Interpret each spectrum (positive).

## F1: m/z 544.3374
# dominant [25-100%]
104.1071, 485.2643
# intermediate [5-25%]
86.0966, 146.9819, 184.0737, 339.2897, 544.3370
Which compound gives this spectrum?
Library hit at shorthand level: LPC 18:1 | C26H52NO7P | [M+Na]+. tR 382 s.
Annotated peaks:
  86.0966: C5H12N+
  104.1071: C5H14NO+
  146.9819: C2H5NaO4P+
  339.2897: C21H39O3+
  485.2643: C23H43NaO7P+
  544.3370: C26H52NNaO7P+ precursor

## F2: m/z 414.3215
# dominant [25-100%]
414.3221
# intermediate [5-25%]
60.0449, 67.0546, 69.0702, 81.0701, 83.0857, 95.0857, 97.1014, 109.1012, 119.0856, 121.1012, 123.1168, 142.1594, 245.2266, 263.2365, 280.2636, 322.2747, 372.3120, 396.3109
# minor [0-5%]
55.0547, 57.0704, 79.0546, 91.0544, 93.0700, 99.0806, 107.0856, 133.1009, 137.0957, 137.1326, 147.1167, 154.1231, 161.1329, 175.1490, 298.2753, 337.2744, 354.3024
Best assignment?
Composition C23H44NO5+; not identified further. tR 394 s.
Annotated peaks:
  55.0547: C4H7+
  57.0704: C4H9+
  60.0449: C2H6NO+
  67.0546: C5H7+
  69.0702: C5H9+
  79.0546: C6H7+
  81.0701: C6H9+
  83.0857: C6H11+
  91.0544: C7H7+
  93.0700: C7H9+
  95.0857: C7H11+
  97.1014: C7H13+
  99.0806: C6H11O+
  107.0856: C8H11+
  109.1012: C8H13+
  119.0856: C9H11+
  121.1012: C9H13+
  123.1168: C9H15+
  133.1009: C10H13+
  137.0957: C9H13O+
  137.1326: C10H17+
  142.1594: C9H20N+
  147.1167: C11H15+
  154.1231: C9H16NO+
  161.1329: C12H17+
  175.1490: C13H19+
  263.2365: C18H31O+
  280.2636: C18H34NO+
  298.2753: C18H36NO2+
  322.2747: C20H36NO2+
  337.2744: C21H37O3+
  372.3120: C21H42NO4+
  396.3109: C23H42NO4+
  414.3221: C23H44NO5+ precursor

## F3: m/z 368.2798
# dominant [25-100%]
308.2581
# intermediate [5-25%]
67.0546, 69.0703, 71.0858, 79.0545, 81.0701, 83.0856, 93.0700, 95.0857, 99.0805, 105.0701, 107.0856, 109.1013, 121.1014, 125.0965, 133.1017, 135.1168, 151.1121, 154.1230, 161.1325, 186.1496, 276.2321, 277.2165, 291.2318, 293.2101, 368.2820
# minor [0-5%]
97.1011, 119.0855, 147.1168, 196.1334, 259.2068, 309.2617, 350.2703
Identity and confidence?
Composition C21H38NO4+; not identified further. tR 385 s.
Annotated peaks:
  67.0546: C5H7+
  69.0703: C5H9+
  71.0858: C5H11+
  79.0545: C6H7+
  81.0701: C6H9+
  83.0856: C6H11+
  93.0700: C7H9+
  95.0857: C7H11+
  97.1011: C7H13+
  99.0805: C6H11O+
  105.0701: C8H9+
  107.0856: C8H11+
  109.1013: C8H13+
  119.0855: C9H11+
  121.1014: C9H13+
  125.0965: C8H13O+
  133.1017: C10H13+
  135.1168: C10H15+
  147.1168: C11H15+
  151.1121: C10H15O+
  154.1230: C9H16NO+
  161.1325: C12H17+
  186.1496: C10H20NO2+
  196.1334: C11H18NO2+
  259.2068: C18H27O+
  276.2321: C18H30NO+
  277.2165: C18H29O2+
  291.2318: C19H31O2+
  308.2581: C19H34NO2+
  350.2703: C21H36NO3+
  368.2820: C21H38NO4+ precursor

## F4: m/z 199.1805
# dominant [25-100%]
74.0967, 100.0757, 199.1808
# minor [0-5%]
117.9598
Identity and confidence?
C11H23N2O+; most likely C11H22N2O as [M+H]+. No structure assigned. tR 393 s.
Structure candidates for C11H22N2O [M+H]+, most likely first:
  3-cyclohexyl-1,1-diethylurea, CCN(CC)C(=O)NC1CCCCC1 20%
  not listed 80%
Annotated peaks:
  74.0967: C4H12N+
  100.0757: C5H10NO+
  199.1808: C11H23N2O+ precursor

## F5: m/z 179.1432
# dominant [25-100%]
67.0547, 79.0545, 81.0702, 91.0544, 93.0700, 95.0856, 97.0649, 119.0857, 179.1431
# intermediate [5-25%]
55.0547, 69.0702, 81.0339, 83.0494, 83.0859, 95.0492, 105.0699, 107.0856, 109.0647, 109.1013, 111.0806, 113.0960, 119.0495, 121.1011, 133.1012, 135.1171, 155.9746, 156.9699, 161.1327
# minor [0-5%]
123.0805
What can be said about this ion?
Composition C12H19O+; not identified further. tR 381 s.
Annotated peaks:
  55.0547: C4H7+
  67.0547: C5H7+
  69.0702: C5H9+
  79.0545: C6H7+
  81.0339: C5H5O+
  81.0702: C6H9+
  83.0494: C5H7O+
  83.0859: C6H11+
  91.0544: C7H7+
  93.0700: C7H9+
  95.0492: C6H7O+
  95.0856: C7H11+
  97.0649: C6H9O+
  105.0699: C8H9+
  107.0856: C8H11+
  109.0647: C7H9O+
  109.1013: C8H13+
  111.0806: C7H11O+
  113.0960: C7H13O+
  119.0857: C9H11+
  121.1011: C9H13+
  123.0805: C8H11O+
  133.1012: C10H13+
  135.1171: C10H15+
  161.1327: C12H17+
  179.1431: C12H19O+ precursor

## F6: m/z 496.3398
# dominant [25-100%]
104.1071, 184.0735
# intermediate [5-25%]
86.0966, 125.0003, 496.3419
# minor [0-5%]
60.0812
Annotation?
[M+H]+ of LPC 16:0, C24H50NO7P (rule-based lipid annotation). tR 390 s.
Annotated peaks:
  60.0812: C3H10N+
  86.0966: C5H12N+
  104.1071: C5H14NO+
  125.0003: C2H6O4P+
  184.0735: C5H15NO4P+
  496.3419: C24H51NO7P+ precursor

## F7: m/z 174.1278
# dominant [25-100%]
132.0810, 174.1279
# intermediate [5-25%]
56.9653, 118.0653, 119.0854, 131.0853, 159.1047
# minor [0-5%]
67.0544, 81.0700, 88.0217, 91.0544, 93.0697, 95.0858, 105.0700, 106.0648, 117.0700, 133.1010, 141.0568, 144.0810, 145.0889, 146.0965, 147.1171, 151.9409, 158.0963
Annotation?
C12H15N, [M+H]+: 2,2,4-Trimethyl-1,2-dihydroquinoline or an isomer (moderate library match). CC1=CC(C)(C)Nc2ccccc21. tR 384 s.
Annotated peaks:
  118.0653: C8H8N+
  132.0810: C9H10N+
  144.0810: C10H10N+
  145.0889: C10H11N+•
  158.0963: C11H12N+
  159.1047: C11H13N+•
  174.1279: C12H16N+ precursor

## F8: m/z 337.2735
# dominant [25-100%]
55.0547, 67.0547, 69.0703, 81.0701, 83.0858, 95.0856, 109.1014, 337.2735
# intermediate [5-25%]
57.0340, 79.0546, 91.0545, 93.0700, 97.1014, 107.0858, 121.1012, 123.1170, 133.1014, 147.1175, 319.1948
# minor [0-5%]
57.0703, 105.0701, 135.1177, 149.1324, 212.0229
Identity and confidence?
Composition C21H37O3+; not identified further. tR 393 s.
Annotated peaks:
  55.0547: C4H7+
  57.0340: C3H5O+
  57.0703: C4H9+
  67.0547: C5H7+
  69.0703: C5H9+
  79.0546: C6H7+
  81.0701: C6H9+
  83.0858: C6H11+
  91.0545: C7H7+
  93.0700: C7H9+
  95.0856: C7H11+
  97.1014: C7H13+
  105.0701: C8H9+
  107.0858: C8H11+
  109.1014: C8H13+
  121.1012: C9H13+
  123.1170: C9H15+
  133.1014: C10H13+
  135.1177: C10H15+
  147.1175: C11H15+
  149.1324: C11H17+
  337.2735: C21H37O3+ precursor

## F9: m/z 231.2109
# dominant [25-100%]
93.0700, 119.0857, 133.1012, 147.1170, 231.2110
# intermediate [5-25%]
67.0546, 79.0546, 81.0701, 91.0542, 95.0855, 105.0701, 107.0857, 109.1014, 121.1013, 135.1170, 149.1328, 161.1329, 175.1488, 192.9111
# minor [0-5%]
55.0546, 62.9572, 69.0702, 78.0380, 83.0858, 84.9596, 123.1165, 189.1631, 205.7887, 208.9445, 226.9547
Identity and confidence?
Composition C17H27+; not identified further. tR 388 s.
Annotated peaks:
  55.0546: C4H7+
  67.0546: C5H7+
  69.0702: C5H9+
  79.0546: C6H7+
  81.0701: C6H9+
  83.0858: C6H11+
  91.0542: C7H7+
  93.0700: C7H9+
  95.0855: C7H11+
  105.0701: C8H9+
  107.0857: C8H11+
  109.1014: C8H13+
  119.0857: C9H11+
  121.1013: C9H13+
  123.1165: C9H15+
  133.1012: C10H13+
  135.1170: C10H15+
  147.1170: C11H15+
  149.1328: C11H17+
  161.1329: C12H17+
  175.1488: C13H19+
  189.1631: C14H21+
  231.2110: C17H27+ precursor

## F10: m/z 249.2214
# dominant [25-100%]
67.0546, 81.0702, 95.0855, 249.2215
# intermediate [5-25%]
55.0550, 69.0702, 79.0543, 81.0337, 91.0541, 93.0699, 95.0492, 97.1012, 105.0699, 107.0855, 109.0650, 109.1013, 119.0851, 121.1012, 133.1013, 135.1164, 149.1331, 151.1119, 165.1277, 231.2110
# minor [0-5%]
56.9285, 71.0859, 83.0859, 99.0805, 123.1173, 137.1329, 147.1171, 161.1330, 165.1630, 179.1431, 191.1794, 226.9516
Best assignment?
Composition C17H29O+; not identified further. tR 385 s.
Annotated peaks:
  55.0550: C4H7+
  67.0546: C5H7+
  69.0702: C5H9+
  71.0859: C5H11+
  79.0543: C6H7+
  81.0337: C5H5O+
  81.0702: C6H9+
  83.0859: C6H11+
  91.0541: C7H7+
  93.0699: C7H9+
  95.0492: C6H7O+
  95.0855: C7H11+
  97.1012: C7H13+
  99.0805: C6H11O+
  105.0699: C8H9+
  107.0855: C8H11+
  109.0650: C7H9O+
  109.1013: C8H13+
  119.0851: C9H11+
  121.1012: C9H13+
  123.1173: C9H15+
  133.1013: C10H13+
  135.1164: C10H15+
  137.1329: C10H17+
  147.1171: C11H15+
  149.1331: C11H17+
  151.1119: C10H15O+
  161.1330: C12H17+
  165.1277: C11H17O+
  165.1630: C12H21+
  179.1431: C12H19O+
  191.1794: C14H23+
  231.2110: C17H27+
  249.2215: C17H29O+ precursor

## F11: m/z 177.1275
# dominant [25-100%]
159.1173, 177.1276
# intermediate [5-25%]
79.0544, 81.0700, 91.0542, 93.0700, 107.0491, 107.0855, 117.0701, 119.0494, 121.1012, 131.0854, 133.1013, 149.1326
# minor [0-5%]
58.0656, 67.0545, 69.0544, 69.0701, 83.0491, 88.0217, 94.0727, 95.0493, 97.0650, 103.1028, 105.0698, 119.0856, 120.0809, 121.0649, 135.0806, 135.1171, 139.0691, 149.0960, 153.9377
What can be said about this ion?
Composition C12H17O+; not identified further. tR 391 s.
Annotated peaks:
  67.0545: C5H7+
  69.0701: C5H9+
  79.0544: C6H7+
  81.0700: C6H9+
  83.0491: C5H7O+
  91.0542: C7H7+
  93.0700: C7H9+
  95.0493: C6H7O+
  97.0650: C6H9O+
  105.0698: C8H9+
  107.0491: C7H7O+
  107.0855: C8H11+
  117.0701: C9H9+
  119.0494: C8H7O+
  119.0856: C9H11+
  121.0649: C8H9O+
  121.1012: C9H13+
  131.0854: C10H11+
  133.1013: C10H13+
  135.0806: C9H11O+
  135.1171: C10H15+
  149.0960: C10H13O+
  149.1326: C11H17+
  159.1173: C12H15+
  177.1276: C12H17O+ precursor

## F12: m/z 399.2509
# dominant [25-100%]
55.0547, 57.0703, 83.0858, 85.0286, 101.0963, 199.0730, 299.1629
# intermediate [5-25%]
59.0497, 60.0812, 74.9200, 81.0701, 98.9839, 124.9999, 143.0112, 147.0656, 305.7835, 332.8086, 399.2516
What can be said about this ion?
Best structure, with high confidence: Tri(butoxyethyl)phosphate, CCCCOCCOP(=O)(OCCOCCCC)OCCOCCCC (C18H39O7P, [M+H]+). tR 389 s.
Structure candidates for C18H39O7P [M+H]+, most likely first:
  Tri(butoxyethyl)phosphate, CCCCOCCOP(=O)(OCCOCCCC)OCCOCCCC 94%
  not listed 6%
Annotated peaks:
  55.0547: C4H7+
  57.0703: C4H9+
  59.0497: C3H7O+
  81.0701: C6H9+
  83.0858: C6H11+
  85.0286: C4H5O2+
  98.9839: H4O4P+
  101.0963: C6H13O+
  124.9999: C2H6O4P+
  143.0112: C2H8O5P+
  147.0656: C6H11O4+
  199.0730: C6H16O5P+
  299.1629: C12H28O6P+
  399.2516: C18H40O7P+ precursor

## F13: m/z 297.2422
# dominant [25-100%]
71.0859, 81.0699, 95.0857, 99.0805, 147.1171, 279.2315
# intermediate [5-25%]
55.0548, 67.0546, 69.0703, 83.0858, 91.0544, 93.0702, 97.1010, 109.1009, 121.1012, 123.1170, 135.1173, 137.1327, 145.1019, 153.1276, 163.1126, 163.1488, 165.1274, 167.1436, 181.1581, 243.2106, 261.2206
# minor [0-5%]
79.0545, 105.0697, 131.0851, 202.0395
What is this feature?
Composition C18H33O3+; not identified further. tR 397 s.
Annotated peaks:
  55.0548: C4H7+
  67.0546: C5H7+
  69.0703: C5H9+
  71.0859: C5H11+
  79.0545: C6H7+
  81.0699: C6H9+
  83.0858: C6H11+
  91.0544: C7H7+
  93.0702: C7H9+
  95.0857: C7H11+
  97.1010: C7H13+
  99.0805: C6H11O+
  105.0697: C8H9+
  109.1009: C8H13+
  121.1012: C9H13+
  123.1170: C9H15+
  131.0851: C10H11+
  135.1173: C10H15+
  137.1327: C10H17+
  145.1019: C11H13+
  147.1171: C11H15+
  153.1276: C10H17O+
  163.1126: C11H15O+
  163.1488: C12H19+
  165.1274: C11H17O+
  167.1436: C11H19O+
  181.1581: C12H21O+
  243.2106: C18H27+
  261.2206: C18H29O+
  279.2315: C18H31O2+

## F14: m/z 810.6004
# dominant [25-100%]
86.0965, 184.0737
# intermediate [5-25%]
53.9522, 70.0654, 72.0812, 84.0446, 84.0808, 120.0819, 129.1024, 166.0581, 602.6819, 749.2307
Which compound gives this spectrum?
Level 3: PC 38:4 | C46H84NO8P | [M+H]+. tR 391 s.
Annotated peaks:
  70.0654: C4H8N+
  72.0812: C4H10N+
  84.0446: C4H6NO+
  84.0808: C5H10N+
  86.0965: C5H12N+
  120.0819: C8H10N+
  184.0737: C5H15NO4P+

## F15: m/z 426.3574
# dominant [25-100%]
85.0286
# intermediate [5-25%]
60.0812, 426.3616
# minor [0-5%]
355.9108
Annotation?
Composition C25H48NO4+; not identified further. tR 398 s.
Annotated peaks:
  60.0812: C3H10N+
  85.0286: C4H5O2+
  426.3616: C25H48NO4+ precursor

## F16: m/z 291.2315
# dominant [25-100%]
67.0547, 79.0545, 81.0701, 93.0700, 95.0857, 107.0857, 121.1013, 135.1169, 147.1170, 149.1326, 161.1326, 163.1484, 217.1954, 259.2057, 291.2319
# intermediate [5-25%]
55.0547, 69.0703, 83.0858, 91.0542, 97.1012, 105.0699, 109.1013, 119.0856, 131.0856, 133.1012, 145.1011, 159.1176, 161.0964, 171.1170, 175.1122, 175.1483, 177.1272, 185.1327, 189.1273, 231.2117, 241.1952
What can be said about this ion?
Composition C19H31O2+; not identified further. tR 396 s.
Annotated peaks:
  55.0547: C4H7+
  67.0547: C5H7+
  69.0703: C5H9+
  79.0545: C6H7+
  81.0701: C6H9+
  83.0858: C6H11+
  91.0542: C7H7+
  93.0700: C7H9+
  95.0857: C7H11+
  97.1012: C7H13+
  105.0699: C8H9+
  107.0857: C8H11+
  109.1013: C8H13+
  119.0856: C9H11+
  121.1013: C9H13+
  131.0856: C10H11+
  133.1012: C10H13+
  135.1169: C10H15+
  145.1011: C11H13+
  147.1170: C11H15+
  149.1326: C11H17+
  159.1176: C12H15+
  161.0964: C11H13O+
  161.1326: C12H17+
  163.1484: C12H19+
  175.1122: C12H15O+
  175.1483: C13H19+
  177.1272: C12H17O+
  189.1273: C13H17O+
  217.1954: C16H25+
  231.2117: C17H27+
  241.1952: C18H25+
  259.2057: C18H27O+
  291.2319: C19H31O2+ precursor

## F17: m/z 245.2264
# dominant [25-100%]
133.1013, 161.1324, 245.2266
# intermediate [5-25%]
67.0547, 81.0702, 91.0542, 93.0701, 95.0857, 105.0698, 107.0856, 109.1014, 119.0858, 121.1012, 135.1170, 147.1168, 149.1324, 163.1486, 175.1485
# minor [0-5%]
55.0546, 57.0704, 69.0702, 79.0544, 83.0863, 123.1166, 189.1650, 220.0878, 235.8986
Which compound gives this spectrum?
Composition C18H29+; not identified further. tR 394 s.
Annotated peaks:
  55.0546: C4H7+
  57.0704: C4H9+
  67.0547: C5H7+
  69.0702: C5H9+
  79.0544: C6H7+
  81.0702: C6H9+
  83.0863: C6H11+
  91.0542: C7H7+
  93.0701: C7H9+
  95.0857: C7H11+
  105.0698: C8H9+
  107.0856: C8H11+
  109.1014: C8H13+
  119.0858: C9H11+
  121.1012: C9H13+
  123.1166: C9H15+
  133.1013: C10H13+
  135.1170: C10H15+
  147.1168: C11H15+
  149.1324: C11H17+
  161.1324: C12H17+
  163.1486: C12H19+
  175.1485: C13H19+
  189.1650: C14H21+
  245.2266: C18H29+ precursor

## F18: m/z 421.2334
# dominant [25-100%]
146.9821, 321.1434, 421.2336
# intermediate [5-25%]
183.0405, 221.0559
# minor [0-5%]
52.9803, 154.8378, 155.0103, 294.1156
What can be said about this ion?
C18H39NaO7P+; most likely C18H39O7P as [M+Na]+. No structure assigned. tR 387 s.
Structure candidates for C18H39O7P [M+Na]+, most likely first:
  Tri(butoxyethyl)phosphate, CCCCOCCOP(=O)(OCCOCCCC)OCCOCCCC 17%
  not listed 83%
Annotated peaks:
  146.9821: C2H5NaO4P+
  221.0559: C6H15NaO5P+
  321.1434: C12H27NaO6P+
  421.2336: C18H39NaO7P+ precursor

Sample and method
Sample origin: Mus musculus
Instrument: Q Exactive
Extract: methanol-water (1:1)
Material: ileum
Method: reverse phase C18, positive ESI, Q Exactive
Data set: ABX 3D Mouse Plates 1-16
MassIVE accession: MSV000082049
